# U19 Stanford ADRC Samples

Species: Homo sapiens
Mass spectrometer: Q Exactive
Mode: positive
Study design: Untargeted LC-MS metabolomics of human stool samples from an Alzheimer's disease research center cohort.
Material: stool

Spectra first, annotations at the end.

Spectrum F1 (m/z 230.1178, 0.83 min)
230.118 100 [C14H16NO2+ precursor] / 116.071 10 [C5H10NO2+] / 86.097 9 / 215.094 8 [C13H13NO2+•] / 70.065 8 [C4H8N+] / 117.074 1 / 216.098 1 / 87.100 1 / 71.069 1.
Spectrum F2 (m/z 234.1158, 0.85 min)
73.011 100 [C3H5S+] / 145.032 94 [C6H9O2S+] / 234.114 20 [C10H20NO3S+ precursor] / 199.097 9 / 125.024 7 [C6H5O3+] / 181.086 7 / 90.091 6 [C4H12NO+] / 217.097 6 / 146.036 6 / 139.076 5 [C8H11O2+].
Spectrum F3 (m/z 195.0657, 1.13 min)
195.066 100 [C10H11O4+ precursor] / 177.055 37 [C10H9O3+] / 153.055 31 [C8H9O3+] / 149.060 22 [C9H9O2+] / 125.060 12 [C7H9O2+] / 167.070 7 [C9H11O3+] / 107.049 6 / 89.060 5 / 178.058 5 / 135.044 5.
Spectrum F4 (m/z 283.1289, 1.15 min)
142.050 100 [C6H8NO3+] / 238.071 46 [C11H12NO5+] / 140.071 40 [C7H10NO2+] / 133.086 25 [C6H13O3+] / 114.055 25 [C5H8NO2+] / 89.060 24 [C4H9O2+] / 239.149 18 / 239.103 17 [C11H15N2O4+] / 70.065 16 [C4H8N+] / 81.034 16 [C5H5O+].
Spectrum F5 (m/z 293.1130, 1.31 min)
167.082 100 [C8H11N2O2+] / 248.092 41 [C13H14NO4+] / 114.055 32 [C5H8NO2+] / 96.044 23 [C5H6NO+] / 70.065 19 [C4H8N+] / 293.111 18 [C14H17N2O5+ precursor] / 116.071 14 [C5H10NO2+] / 120.081 12 [C8H10N+] / 166.086 11 [C9H12NO2+] / 249.095 9.
Spectrum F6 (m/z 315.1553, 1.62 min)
149.060 100 [C9H9O2+] / 84.081 88 [C5H10N+] / 87.044 81 [C4H7O2+] / 213.124 67 [C10H17N2O3+] / 269.150 34 [C13H21N2O4+] / 116.071 32 [C5H10NO2+] / 140.107 31 [C8H14NO+] / 173.128 18 [C8H17N2O2+] / 175.097 17 [C8H15O4+] / 259.129 13 [C11H19N2O5+].
Spectrum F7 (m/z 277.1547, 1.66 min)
218.081 100 [C12H12NO3+] / 277.154 81 [C15H21N2O3+ precursor] / 190.087 36 [C11H12NO2+] / 207.138 24 [C13H19O2+] / 225.148 19 / 146.060 14 [C9H8NO+] / 219.085 14 / 99.044 13 [C5H7O2+] / 87.044 12 [C4H7O2+] / 81.034 12 [C5H5O+].
Spectrum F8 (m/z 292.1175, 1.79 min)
292.118 100 [C15H18NO5+ precursor] / 176.071 64 [C10H10NO2+] / 71.049 29 [C4H7O+] / 70.065 17 [C4H8N+] / 114.055 15 [C5H8NO2+] / 96.044 10 [C5H6NO+] / 116.071 8 [C5H10NO2+] / 99.044 7 [C5H7O2+] / 274.108 6 [C15H16NO4+] / 83.049 6 [C5H7O+].
Spectrum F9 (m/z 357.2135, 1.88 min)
116.071 100 [C5H10NO2+] / 197.129 64 [C10H17N2O2+] / 196.145 57 [C10H18N3O+] / 214.155 44 [C10H20N3O2+] / 86.097 37 [C5H12N+] / 129.066 29 [C5H9N2O2+] / 224.140 26 [C11H18N3O2+] / 70.065 26 [C4H8N+] / 242.150 19 [C11H20N3O3+] / 118.086 19 [C5H12NO2+].
Spectrum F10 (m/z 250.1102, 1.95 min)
122.027 100 [C3H8NO2S+] / 164.038 71 [C5H10NO3S+] / 233.092 34 / 72.081 14 [C4H10N+] / 69.070 13 [C5H9+] / 207.077 12 / 146.027 11 [C5H8NO2S+] / 76.022 11 [C2H6NS+] / 250.107 9 / 118.032 9 [C4H8NOS+].
Spectrum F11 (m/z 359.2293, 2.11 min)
87.044 100 [C4H7O2+] / 86.097 84 [C5H12N+] / 132.102 70 [C6H14NO2+] / 183.113 57 [C9H15N2O2+] / 72.081 52 [C4H10N+] / 118.086 37 [C5H12NO2+] / 341.218 33 [C16H29N4O4+] / 182.129 29 [C9H16N3O+] / 196.145 28 [C10H18N3O+] / 131.071 25 [C6H11O3+].
Spectrum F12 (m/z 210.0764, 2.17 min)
81.034 100 [C5H5O+] / 99.044 73 [C5H7O2+] / 142.050 45 [C6H8NO3+] / 149.060 41 [C9H9O2+] / 114.055 41 [C5H8NO2+] / 95.049 38 [C6H7O+] / 148.112 36 / 150.092 26 / 59.050 25 [C3H7O+] / 109.065 24 [C7H9O+].

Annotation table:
F1 (230.1178): The ion is C14H16NO2+.
F2 (234.1158): The ion is C10H20NO3S+. Class: Carboxylic acids and derivatives.
F3 (195.0657): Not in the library, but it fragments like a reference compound (O=C1CCc2ccc(O)cc2O1) offset by +30.0106 = +CH2O. That gives C10H10O4 ([M+H]+). The scaffold is a hypothesis.
F4 (283.1289): The ion is C13H19N2O5+.
F5 (293.1130): C14H17N2O5+; most likely C14H16N2O5 as [M+H]+. No structure assigned.
F6 (315.1553): C14H23N2O6+; most likely C14H22N2O6 as [M+H]+. No structure assigned.
F7 (277.1547): Tentative composition C15H21N2O3+.
Ranked candidates for C15H21N2O3 [M]+: C[N+](C)(C)CCOC(=O)Cc1c[nH]c2ccc(O)cc12 (in silico) 9% | C[N+](C)(C)CCOC(=O)CC1C(=O)Nc2ccccc21 (in silico) 4% | none of these 87%
F8 (292.1175): Tentative composition C15H18NO5+.
F9 (357.2135): C16H29N4O5+; most likely C16H28N4O5 as [M+H]+. No structure assigned. Class: Carboxylic acids and derivatives.
Ranked candidates for C16H28N4O5 [M+H]+: Gln-Leu-Pro, CC(C)CC(NC(=O)C(N)CCC(N)=O)C(=O)N1CCCC1C(=O)O 46% | Gln-Ile-Pro, CCC(C)C(NC(=O)C(N)CCC(N)=O)C(=O)N1CCCC1C(=O)O 12% | none of these 42%
F10 (250.1102): C10H20NO4S+; most likely C10H19NO4S as [M+H]+. No structure assigned. Class: Carboxylic acids and derivatives.
Ranked candidates for C10H19NO4S [M+H]+: N-acetylfelinine*, CC(=O)NC(CSC(C)(C)CCO)C(=O)O 17% | CC(=O)NC(CSCCC(C)(C)O)C(=O)O 4% | none of these 79%
F11 (359.2293): C16H31N4O5+; most likely C16H30N4O5 as [M+H]+. No structure assigned.
F12 (210.0764): C10H12NO4+; most likely C10H11NO4 as [M+H]+. No structure assigned.
Ranked candidates for C10H11NO4 [M+H]+: 1-(furan-2-ylmethyl)-5-oxopyrrolidine-2-carboxylic acid, O=C(O)C1CCC(=O)N1Cc1ccco1 44% | 1-(2-furylmethyl)-5-oxopyrrolidine-3-carboxylic acid, O=C(O)C1CC(=O)N(Cc2ccco2)C1 28% | furan-2-ylmethyl (2S)-5-oxopyrrolidine-2-carboxylate, O=C1CCC(C(=O)OCc2ccco2)N1 3% | 1-(furan-3-ylmethyl)-5-oxopyrrolidine-2-carboxylic acid, O=C(O)C1CCC(=O)N1Cc1ccoc1 3% | none of these 22%
